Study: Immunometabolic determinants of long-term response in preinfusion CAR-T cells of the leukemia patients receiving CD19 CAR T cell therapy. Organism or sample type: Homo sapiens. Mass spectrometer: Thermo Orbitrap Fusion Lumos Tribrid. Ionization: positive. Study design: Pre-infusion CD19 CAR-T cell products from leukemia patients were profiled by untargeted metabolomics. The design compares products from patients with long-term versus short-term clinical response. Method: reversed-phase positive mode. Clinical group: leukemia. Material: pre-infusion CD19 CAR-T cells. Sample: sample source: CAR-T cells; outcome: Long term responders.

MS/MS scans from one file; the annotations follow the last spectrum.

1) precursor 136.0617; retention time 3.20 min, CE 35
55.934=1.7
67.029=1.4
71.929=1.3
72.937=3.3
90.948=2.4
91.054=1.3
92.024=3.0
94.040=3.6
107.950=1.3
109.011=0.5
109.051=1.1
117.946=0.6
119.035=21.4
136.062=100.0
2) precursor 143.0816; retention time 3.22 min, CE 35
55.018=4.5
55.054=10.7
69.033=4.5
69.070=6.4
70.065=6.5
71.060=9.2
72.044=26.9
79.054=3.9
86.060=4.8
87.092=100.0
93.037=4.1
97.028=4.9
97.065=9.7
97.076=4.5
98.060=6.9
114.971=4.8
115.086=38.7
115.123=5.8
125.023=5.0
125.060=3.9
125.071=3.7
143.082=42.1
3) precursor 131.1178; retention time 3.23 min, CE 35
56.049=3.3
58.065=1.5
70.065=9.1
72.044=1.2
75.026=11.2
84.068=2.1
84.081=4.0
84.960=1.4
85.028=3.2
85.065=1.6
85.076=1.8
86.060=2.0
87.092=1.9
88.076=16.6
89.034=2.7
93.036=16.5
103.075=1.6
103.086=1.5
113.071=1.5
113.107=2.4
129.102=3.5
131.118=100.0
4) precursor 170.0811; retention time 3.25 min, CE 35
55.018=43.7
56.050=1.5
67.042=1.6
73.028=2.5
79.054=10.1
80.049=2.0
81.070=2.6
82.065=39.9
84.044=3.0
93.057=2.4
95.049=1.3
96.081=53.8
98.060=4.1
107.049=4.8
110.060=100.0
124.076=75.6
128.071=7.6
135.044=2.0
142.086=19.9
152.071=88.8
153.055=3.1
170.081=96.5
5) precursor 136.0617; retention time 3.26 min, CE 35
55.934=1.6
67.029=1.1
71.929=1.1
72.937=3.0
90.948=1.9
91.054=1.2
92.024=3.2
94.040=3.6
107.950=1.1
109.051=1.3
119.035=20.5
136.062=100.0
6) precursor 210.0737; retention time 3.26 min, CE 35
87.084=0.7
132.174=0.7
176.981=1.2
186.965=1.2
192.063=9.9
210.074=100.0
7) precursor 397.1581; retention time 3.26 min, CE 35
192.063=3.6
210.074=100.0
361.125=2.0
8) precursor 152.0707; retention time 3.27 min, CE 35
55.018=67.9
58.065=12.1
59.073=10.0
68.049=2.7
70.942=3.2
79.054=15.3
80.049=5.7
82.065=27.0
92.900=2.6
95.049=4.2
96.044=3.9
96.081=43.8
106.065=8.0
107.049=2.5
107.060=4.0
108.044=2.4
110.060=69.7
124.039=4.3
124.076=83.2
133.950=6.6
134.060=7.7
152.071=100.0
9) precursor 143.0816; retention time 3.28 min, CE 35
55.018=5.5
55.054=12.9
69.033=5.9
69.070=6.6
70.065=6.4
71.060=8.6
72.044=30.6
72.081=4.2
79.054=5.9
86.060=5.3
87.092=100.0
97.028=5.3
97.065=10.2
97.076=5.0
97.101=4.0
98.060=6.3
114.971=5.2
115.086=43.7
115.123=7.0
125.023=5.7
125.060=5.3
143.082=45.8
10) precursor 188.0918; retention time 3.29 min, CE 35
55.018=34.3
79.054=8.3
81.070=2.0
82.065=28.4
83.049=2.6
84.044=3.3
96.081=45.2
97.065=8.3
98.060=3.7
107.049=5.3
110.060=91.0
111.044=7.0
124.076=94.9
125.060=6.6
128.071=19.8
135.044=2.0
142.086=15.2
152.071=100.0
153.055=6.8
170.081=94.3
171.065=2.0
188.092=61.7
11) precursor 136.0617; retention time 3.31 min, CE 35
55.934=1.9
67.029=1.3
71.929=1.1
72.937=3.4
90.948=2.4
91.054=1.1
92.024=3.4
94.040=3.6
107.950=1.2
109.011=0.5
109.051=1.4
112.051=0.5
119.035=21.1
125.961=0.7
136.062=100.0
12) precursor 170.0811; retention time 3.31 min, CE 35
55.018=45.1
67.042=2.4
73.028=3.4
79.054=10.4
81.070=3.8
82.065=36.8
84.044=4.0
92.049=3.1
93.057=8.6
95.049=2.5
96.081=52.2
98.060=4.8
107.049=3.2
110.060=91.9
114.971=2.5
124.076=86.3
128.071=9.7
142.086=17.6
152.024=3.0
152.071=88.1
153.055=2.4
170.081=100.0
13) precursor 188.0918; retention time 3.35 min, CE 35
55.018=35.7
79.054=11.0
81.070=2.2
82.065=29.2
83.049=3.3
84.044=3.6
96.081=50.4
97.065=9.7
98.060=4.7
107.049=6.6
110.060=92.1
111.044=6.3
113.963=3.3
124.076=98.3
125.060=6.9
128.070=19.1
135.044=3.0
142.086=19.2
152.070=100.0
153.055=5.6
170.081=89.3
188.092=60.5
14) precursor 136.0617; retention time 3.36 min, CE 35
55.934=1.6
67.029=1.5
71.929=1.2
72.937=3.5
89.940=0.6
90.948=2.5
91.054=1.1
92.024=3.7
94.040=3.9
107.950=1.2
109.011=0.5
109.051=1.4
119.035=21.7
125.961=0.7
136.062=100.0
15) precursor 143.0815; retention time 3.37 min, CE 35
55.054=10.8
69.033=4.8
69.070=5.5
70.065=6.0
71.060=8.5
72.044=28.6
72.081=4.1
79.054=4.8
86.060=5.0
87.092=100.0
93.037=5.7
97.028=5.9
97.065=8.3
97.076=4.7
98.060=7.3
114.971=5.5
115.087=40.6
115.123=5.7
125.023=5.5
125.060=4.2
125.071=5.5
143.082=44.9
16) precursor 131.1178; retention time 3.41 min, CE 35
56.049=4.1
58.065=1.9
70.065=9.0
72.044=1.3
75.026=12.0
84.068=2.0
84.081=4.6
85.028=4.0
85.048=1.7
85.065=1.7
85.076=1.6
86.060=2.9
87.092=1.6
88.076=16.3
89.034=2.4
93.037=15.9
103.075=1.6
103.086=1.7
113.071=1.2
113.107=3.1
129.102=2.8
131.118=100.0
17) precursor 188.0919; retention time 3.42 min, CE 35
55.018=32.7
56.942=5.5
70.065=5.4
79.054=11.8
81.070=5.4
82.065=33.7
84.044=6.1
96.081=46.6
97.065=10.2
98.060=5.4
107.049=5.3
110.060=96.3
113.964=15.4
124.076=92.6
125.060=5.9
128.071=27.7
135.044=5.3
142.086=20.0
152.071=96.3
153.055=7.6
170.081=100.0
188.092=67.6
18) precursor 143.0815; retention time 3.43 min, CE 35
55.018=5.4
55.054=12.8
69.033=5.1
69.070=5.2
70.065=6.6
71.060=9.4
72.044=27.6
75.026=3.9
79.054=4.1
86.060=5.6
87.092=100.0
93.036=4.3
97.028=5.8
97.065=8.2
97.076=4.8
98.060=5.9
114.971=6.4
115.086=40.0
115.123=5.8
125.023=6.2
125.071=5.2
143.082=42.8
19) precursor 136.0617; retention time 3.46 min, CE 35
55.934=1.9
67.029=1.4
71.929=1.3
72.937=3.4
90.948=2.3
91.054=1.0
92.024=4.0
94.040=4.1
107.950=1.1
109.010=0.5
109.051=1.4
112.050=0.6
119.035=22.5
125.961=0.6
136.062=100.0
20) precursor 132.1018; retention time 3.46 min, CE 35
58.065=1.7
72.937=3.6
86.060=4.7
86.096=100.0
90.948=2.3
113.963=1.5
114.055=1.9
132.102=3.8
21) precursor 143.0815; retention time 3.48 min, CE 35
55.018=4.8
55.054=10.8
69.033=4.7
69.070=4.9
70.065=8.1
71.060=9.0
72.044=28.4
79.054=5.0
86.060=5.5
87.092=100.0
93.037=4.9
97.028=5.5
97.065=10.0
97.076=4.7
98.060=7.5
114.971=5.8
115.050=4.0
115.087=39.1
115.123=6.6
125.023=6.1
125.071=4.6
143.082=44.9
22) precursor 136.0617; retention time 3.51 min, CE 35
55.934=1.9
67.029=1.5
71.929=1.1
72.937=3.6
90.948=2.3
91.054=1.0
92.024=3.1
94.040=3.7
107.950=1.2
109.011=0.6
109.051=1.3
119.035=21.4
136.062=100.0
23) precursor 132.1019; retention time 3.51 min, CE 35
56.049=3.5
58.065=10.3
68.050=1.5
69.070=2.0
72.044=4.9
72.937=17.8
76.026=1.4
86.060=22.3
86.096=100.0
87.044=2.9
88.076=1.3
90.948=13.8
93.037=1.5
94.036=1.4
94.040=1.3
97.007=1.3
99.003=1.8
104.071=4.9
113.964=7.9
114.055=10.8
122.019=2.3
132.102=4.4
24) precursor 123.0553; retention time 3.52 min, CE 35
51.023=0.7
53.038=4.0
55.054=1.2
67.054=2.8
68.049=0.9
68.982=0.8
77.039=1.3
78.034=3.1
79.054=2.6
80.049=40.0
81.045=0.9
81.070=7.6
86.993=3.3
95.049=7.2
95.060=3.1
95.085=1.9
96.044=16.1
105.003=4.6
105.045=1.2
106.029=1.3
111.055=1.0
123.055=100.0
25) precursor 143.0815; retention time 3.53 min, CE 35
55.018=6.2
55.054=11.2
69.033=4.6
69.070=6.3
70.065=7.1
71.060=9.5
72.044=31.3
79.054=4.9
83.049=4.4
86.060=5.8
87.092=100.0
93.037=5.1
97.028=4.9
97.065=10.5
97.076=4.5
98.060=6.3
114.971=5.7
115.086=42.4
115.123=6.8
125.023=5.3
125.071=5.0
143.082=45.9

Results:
1 (136.0617): The ion is C5H6N5+. Likely class: Imidazopyrimidines.
Peak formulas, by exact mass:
- 67.029 C3H3N2+ loss of C2H3N3
- 92.024 C4H2N3+ loss of CH4N2
- 94.040 C4H4N3+ loss of CH2N2
- 109.051 C4H5N4+ loss of HCN
- 119.035 C5H3N4+ loss of NH3
- 136.062 precursor
2 (143.0816): The ion is C6H11N2O2+.
Peak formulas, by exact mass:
- 55.018 C3H3O+ loss of C3H8N2O
- 55.054 C4H7+ loss of C2H4N2O2
- 69.033 C4H5O+ loss of C2H6N2O
- 69.070 C5H9+ loss of CH2N2O2
- 70.065 C4H8N+ loss of C2H3NO2
- 71.060 C3H7N2+ loss of C3H4O2
- 72.044 C3H6NO+ loss of C3H5NO
- 86.060 C4H8NO+ loss of C2H3NO
- 87.092 C4H11N2+ loss of C2O2
- 97.028 C5H5O2+ loss of CH6N2
- 97.076 C5H9N2+ loss of CH2O2
- 98.060 C5H8NO+ loss of CH3NO
- 115.086 C5H11N2O+ loss of CO
- 143.082 precursor
3 (131.1178): The ion is C6H15N2O+. Likely class: Diazinanes. Possibly formed in the source.
Peak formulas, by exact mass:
- 56.049 C3H6N+ loss of C3H9NO
- 58.065 C3H8N+ loss of C3H7NO
- 70.065 C4H8N+ loss of C2H7NO
- 72.044 C3H6NO+ loss of C3H9N
- 84.081 C5H10N+ loss of CH5NO
- 85.065 C5H9O+ loss of CH6N2
- 85.076 C4H9N2+ loss of C2H6O
- 86.060 C4H8NO+ loss of C2H7N
- 87.092 C4H11N2+ loss of C2H4O
- 88.076 C4H10NO+ loss of C2H5N
- 103.086 C4H11N2O+ loss of C2H4
- 113.107 C6H13N2+ loss of H2O
- 131.118 precursor
4 (170.0811): The ion is C8H12NO3+.
Peak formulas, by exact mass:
- 55.018 C3H3O+
- 79.054 C6H7+ loss of C2H5NO3
- 82.065 C5H8N+ loss of C3H4O3
- 96.081 C6H10N+ loss of C2H2O3
- 98.060 C5H8NO+ loss of C3H4O2
- 107.049 C7H7O+ loss of CH5NO2
- 110.060 C6H8NO+ loss of C2H4O2
- 124.076 C7H10NO+ loss of CH2O2
- 128.071 C6H10NO2+ loss of C2H2O
- 142.086 C7H12NO2+ loss of CO
- 152.071 C8H10NO2+ loss of H2O
- 170.081 precursor
5 (136.0617): Putatively Adenine (C5H5N5, [M+H]+): Nc1ncnc2[nH]cnc12. (Imidazopyrimidines).
Peak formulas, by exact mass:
- 67.029 C3H3N2+ loss of C2H3N3
- 92.024 C4H2N3+ loss of CH4N2
- 94.040 C4H4N3+ loss of CH2N2
- 109.051 C4H5N4+ loss of HCN
- 119.035 C5H3N4+ loss of NH3
- 136.062 precursor
6 (210.0737): The ion is C8H13NNaO4+.
Peak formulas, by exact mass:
- 192.063 C8H11NNaO3+ loss of H2O
- 210.074 precursor
7 (397.1581): The ion is C16H26N2NaO8+.
Peak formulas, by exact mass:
- 210.074 C8H13NNaO4+
8 (152.0707): The ion is C8H10NO2+. Possibly formed in the source.
Peak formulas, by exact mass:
- 55.018 C3H3O+ loss of C5H7NO
- 79.054 C6H7+ loss of C2H3NO2
- 80.049 C5H6N+ loss of C3H4O2
- 82.065 C5H8N+ loss of C3H2O2
- 95.049 C6H7O+ loss of C2H3NO
- 96.044 C5H6NO+ loss of C3H4O
- 96.081 C6H10N+ loss of C2O2
- 106.065 C7H8N+ loss of CH2O2
- 110.060 C6H8NO+ loss of C2H2O
- 124.039 C6H6NO2+ loss of C2H4
- 124.076 C7H10NO+ loss of CO
- 134.060 C8H8NO+ loss of H2O
- 152.071 precursor
9 (143.0816): The ion is C6H11N2O2+.
Peak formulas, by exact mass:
- 55.018 C3H3O+ loss of C3H8N2O
- 55.054 C4H7+ loss of C2H4N2O2
- 69.033 C4H5O+ loss of C2H6N2O
- 69.070 C5H9+ loss of CH2N2O2
- 70.065 C4H8N+ loss of C2H3NO2
- 71.060 C3H7N2+ loss of C3H4O2
- 72.044 C3H6NO+ loss of C3H5NO
- 72.081 C4H10N+ loss of C2HNO2
- 86.060 C4H8NO+ loss of C2H3NO
- 87.092 C4H11N2+ loss of C2O2
- 97.028 C5H5O2+ loss of CH6N2
- 97.076 C5H9N2+ loss of CH2O2
- 98.060 C5H8NO+ loss of CH3NO
- 115.086 C5H11N2O+ loss of CO
- 143.082 precursor
10 (188.0918): The ion is C8H14NO4+.
Peak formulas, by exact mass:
- 55.018 C3H3O+
- 79.054 C6H7+
- 82.065 C5H8N+
- 96.081 C6H10N+ loss of C2H4O4
- 97.065 C6H9O+ loss of C2H5NO3
- 107.049 C7H7O+ loss of CH7NO3
- 110.060 C6H8NO+ loss of C2H6O3
- 111.044 C6H7O2+ loss of C2H7NO2
- 124.076 C7H10NO+ loss of CH2O2 + H2O
- 125.060 C7H9O2+ loss of CH5NO2
- 128.071 C6H10NO2+ loss of C2H4O2
- 142.086 C7H12NO2+ loss of CH2O2
- 152.071 C8H10NO2+ loss of 2 H2O
- 153.055 C8H9O3+ loss of H2O + NH3
- 170.081 C8H12NO3+ loss of H2O
- 188.092 precursor
11 (136.0617): The ion is C5H6N5+. Likely class: Imidazopyrimidines.
Peak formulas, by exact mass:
- 67.029 C3H3N2+ loss of C2H3N3
- 92.024 C4H2N3+ loss of CH4N2
- 94.040 C4H4N3+ loss of CH2N2
- 109.051 C4H5N4+ loss of HCN
- 119.035 C5H3N4+ loss of NH3
- 136.062 precursor
12 (170.0811): The ion is C8H12NO3+.
Peak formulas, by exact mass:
- 55.018 C3H3O+
- 79.054 C6H7+ loss of C2H5NO3
- 81.070 C6H9+ loss of C2H3NO3
- 82.065 C5H8N+ loss of C3H4O3
- 84.044 C4H6NO+ loss of C4H6O2
- 96.081 C6H10N+ loss of C2H2O3
- 98.060 C5H8NO+ loss of C3H4O2
- 110.060 C6H8NO+ loss of C2H4O2
- 124.076 C7H10NO+ loss of CH2O2
- 128.071 C6H10NO2+ loss of C2H2O
- 142.086 C7H12NO2+ loss of CO
- 152.071 C8H10NO2+ loss of H2O
- 170.081 precursor
13 (188.0918): C8H14NO4+; most likely C8H13NO4 as [M+H]+. No structure assigned.
Peak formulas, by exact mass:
- 55.018 C3H3O+
- 79.054 C6H7+
- 82.065 C5H8N+
- 96.081 C6H10N+ loss of C2H4O4
- 97.065 C6H9O+ loss of C2H5NO3
- 98.060 C5H8NO+ loss of C3H6O3
- 107.049 C7H7O+ loss of CH7NO3
- 110.060 C6H8NO+ loss of C2H6O3
- 111.044 C6H7O2+ loss of C2H7NO2
- 124.076 C7H10NO+ loss of CH2O2 + H2O
- 125.060 C7H9O2+ loss of CH5NO2
- 128.070 C6H10NO2+ loss of C2H4O2
- 142.086 C7H12NO2+ loss of CH2O2
- 152.070 C8H10NO2+ loss of 2 H2O
- 153.055 C8H9O3+ loss of H2O + NH3
- 170.081 C8H12NO3+ loss of H2O
- 188.092 precursor
Structure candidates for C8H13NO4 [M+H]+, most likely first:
- 11% N=C(CCCC(=O)O)CCC(=O)O (in silico)
- 89% none of these
14 (136.0617): The ion is C5H6N5+. Likely class: Imidazopyrimidines.
Peak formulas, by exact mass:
- 67.029 C3H3N2+ loss of C2H3N3
- 92.024 C4H2N3+ loss of CH4N2
- 94.040 C4H4N3+ loss of CH2N2
- 109.051 C4H5N4+ loss of HCN
- 119.035 C5H3N4+ loss of NH3
- 136.062 precursor
15 (143.0815): The ion is C6H11N2O2+.
Peak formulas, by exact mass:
- 55.054 C4H7+ loss of C2H4N2O2
- 69.033 C4H5O+ loss of C2H6N2O
- 69.070 C5H9+ loss of CH2N2O2
- 70.065 C4H8N+ loss of C2H3NO2
- 71.060 C3H7N2+ loss of C3H4O2
- 72.044 C3H6NO+ loss of C3H5NO
- 72.081 C4H10N+ loss of C2HNO2
- 86.060 C4H8NO+ loss of C2H3NO
- 87.092 C4H11N2+ loss of C2O2
- 97.028 C5H5O2+ loss of CH6N2
- 97.076 C5H9N2+ loss of CH2O2
- 98.060 C5H8NO+ loss of CH3NO
- 115.087 C5H11N2O+ loss of CO
- 125.071 C6H9N2O+ loss of H2O
- 143.082 precursor
16 (131.1178): The ion is C6H15N2O+. Likely class: Diazinanes. Possibly formed in the source.
Peak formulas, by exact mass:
- 56.049 C3H6N+ loss of C3H9NO
- 58.065 C3H8N+ loss of C3H7NO
- 70.065 C4H8N+ loss of C2H7NO
- 72.044 C3H6NO+ loss of C3H9N
- 84.081 C5H10N+ loss of CH5NO
- 85.065 C5H9O+ loss of CH6N2
- 85.076 C4H9N2+ loss of C2H6O
- 86.060 C4H8NO+ loss of C2H7N
- 87.092 C4H11N2+ loss of C2H4O
- 88.076 C4H10NO+ loss of C2H5N
- 103.086 C4H11N2O+ loss of C2H4
- 113.107 C6H13N2+ loss of H2O
- 131.118 precursor
17 (188.0919): C8H14NO4+; most likely C8H13NO4 as [M+H]+. No structure assigned.
Peak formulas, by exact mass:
- 55.018 C3H3O+
- 70.065 C4H8N+
- 79.054 C6H7+
- 81.070 C6H9+
- 82.065 C5H8N+
- 84.044 C4H6NO+
- 96.081 C6H10N+ loss of C2H4O4
- 97.065 C6H9O+ loss of C2H5NO3
- 98.060 C5H8NO+ loss of C3H6O3
- 107.049 C7H7O+ loss of CH7NO3
- 110.060 C6H8NO+ loss of C2H6O3
- 124.076 C7H10NO+ loss of CH2O2 + H2O
- 125.060 C7H9O2+ loss of CH5NO2
- 128.071 C6H10NO2+ loss of C2H4O2
- 135.044 C8H7O2+ loss of 2 H2O + NH3
- 142.086 C7H12NO2+ loss of CH2O2
- 152.071 C8H10NO2+ loss of 2 H2O
- 153.055 C8H9O3+ loss of H2O + NH3
- 170.081 C8H12NO3+ loss of H2O
- 188.092 precursor
Structure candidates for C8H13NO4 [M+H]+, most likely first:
- 11% N=C(CCCC(=O)O)CCC(=O)O (in silico)
- 89% none of these
18 (143.0815): The ion is C6H11N2O2+.
Peak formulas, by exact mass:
- 55.018 C3H3O+ loss of C3H8N2O
- 55.054 C4H7+ loss of C2H4N2O2
- 69.033 C4H5O+ loss of C2H6N2O
- 69.070 C5H9+ loss of CH2N2O2
- 70.065 C4H8N+ loss of C2H3NO2
- 71.060 C3H7N2+ loss of C3H4O2
- 72.044 C3H6NO+ loss of C3H5NO
- 86.060 C4H8NO+ loss of C2H3NO
- 87.092 C4H11N2+ loss of C2O2
- 97.028 C5H5O2+ loss of CH6N2
- 97.076 C5H9N2+ loss of CH2O2
- 98.060 C5H8NO+ loss of CH3NO
- 115.086 C5H11N2O+ loss of CO
- 125.071 C6H9N2O+ loss of H2O
- 143.082 precursor
19 (136.0617): The ion is C5H6N5+. Likely class: Imidazopyrimidines.
Peak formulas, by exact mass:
- 67.029 C3H3N2+ loss of C2H3N3
- 92.024 C4H2N3+ loss of CH4N2
- 94.040 C4H4N3+ loss of CH2N2
- 109.051 C4H5N4+ loss of HCN
- 119.035 C5H3N4+ loss of NH3
- 136.062 precursor
20 (132.1018): C6H14NO2+; most likely C6H13NO2 as [M+H]+. No structure assigned. Likely class: Carboxylic acids and derivatives.
Peak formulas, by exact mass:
- 86.060 C4H8NO+ loss of C2H6O
- 86.096 C5H12N+ loss of CH2O2
- 132.102 precursor
Structure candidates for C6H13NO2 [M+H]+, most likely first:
- 49% Leucine, CC(C)CC(N)C(=O)O
- 6% Isoleucine, CCC(C)C(N)C(=O)O
- 45% none of these
21 (143.0815): The ion is C6H11N2O2+.
Peak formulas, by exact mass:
- 55.018 C3H3O+ loss of C3H8N2O
- 55.054 C4H7+ loss of C2H4N2O2
- 69.033 C4H5O+ loss of C2H6N2O
- 69.070 C5H9+ loss of CH2N2O2
- 70.065 C4H8N+ loss of C2H3NO2
- 71.060 C3H7N2+ loss of C3H4O2
- 72.044 C3H6NO+ loss of C3H5NO
- 86.060 C4H8NO+ loss of C2H3NO
- 87.092 C4H11N2+ loss of C2O2
- 97.028 C5H5O2+ loss of CH6N2
- 97.076 C5H9N2+ loss of CH2O2
- 98.060 C5H8NO+ loss of CH3NO
- 115.087 C5H11N2O+ loss of CO
- 125.071 C6H9N2O+ loss of H2O
- 143.082 precursor
Structure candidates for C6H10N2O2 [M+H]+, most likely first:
- 30% piperazine-1,4-dicarbaldehyde, O=CN1CCN(C=O)CC1
- 6% Cyclo(-Ala-Ala), CC1NC(=O)C(C)NC1=O
- 4% 3-methyl-2-oxopiperazine-1-carbaldehyde, CC1NCCN(C=O)C1=O
- 3% 2-oxo-2-piperazin-1-ylacetaldehyde, O=CC(=O)N1CCNCC1
- 3% 1-ethylpiperazine-2,3-dione, CCN1CCNC(=O)C1=O
- 54% none of these
22 (136.0617): The ion is C5H6N5+. Likely class: Imidazopyrimidines.
Peak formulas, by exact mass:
- 67.029 C3H3N2+ loss of C2H3N3
- 92.024 C4H2N3+ loss of CH4N2
- 94.040 C4H4N3+ loss of CH2N2
- 109.051 C4H5N4+ loss of HCN
- 119.035 C5H3N4+ loss of NH3
- 136.062 precursor
23 (132.1019): C6H14NO2+; most likely C6H13NO2 as [M+H]+. No structure assigned. Likely class: Carboxylic acids and derivatives.
Peak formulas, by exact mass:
- 58.065 C3H8N+ loss of C3H6O2
- 72.044 C3H6NO+ loss of C3H8O
- 86.060 C4H8NO+ loss of C2H6O
- 86.096 C5H12N+ loss of CH2O2
- 104.071 C4H10NO2+ loss of C2H4
- 132.102 precursor
Structure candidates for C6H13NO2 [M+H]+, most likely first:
- 32% Leucine, CC(C)CC(N)C(=O)O
- 14% Isoleucine, CCC(C)C(N)C(=O)O
- 54% none of these
24 (123.0553): C6H6N2O, [M+H]+: Nicotinamide or an isomer (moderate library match). NC(=O)c1cccnc1 The spectrum does not separate it from Isonicotinamide (NC(=O)c1ccncc1). Class: Pyridines and derivatives.
Peak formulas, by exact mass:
- 53.038 C4H5+ loss of C2H2N2O
- 68.049 C4H6N+ loss of C2HNO
- 78.034 C5H4N+ loss of CH3NO
- 80.049 C5H6N+ loss of HNCO
- 96.044 C5H6NO+ loss of HCN
- 105.045 C6H5N2+ loss of H2O
- 106.029 C6H4NO+ loss of NH3
- 123.055 precursor
25 (143.0815): The ion is C6H11N2O2+.
Peak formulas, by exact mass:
- 55.018 C3H3O+ loss of C3H8N2O
- 55.054 C4H7+ loss of C2H4N2O2
- 69.033 C4H5O+ loss of C2H6N2O
- 69.070 C5H9+ loss of CH2N2O2
- 70.065 C4H8N+ loss of C2H3NO2
- 71.060 C3H7N2+ loss of C3H4O2
- 72.044 C3H6NO+ loss of C3H5NO
- 83.049 C5H7O+ loss of CH4N2O
- 86.060 C4H8NO+ loss of C2H3NO
- 87.092 C4H11N2+ loss of C2O2
- 97.028 C5H5O2+ loss of CH6N2
- 97.076 C5H9N2+ loss of CH2O2
- 98.060 C5H8NO+ loss of CH3NO
- 115.086 C5H11N2O+ loss of CO
- 125.071 C6H9N2O+ loss of H2O
- 143.082 precursor
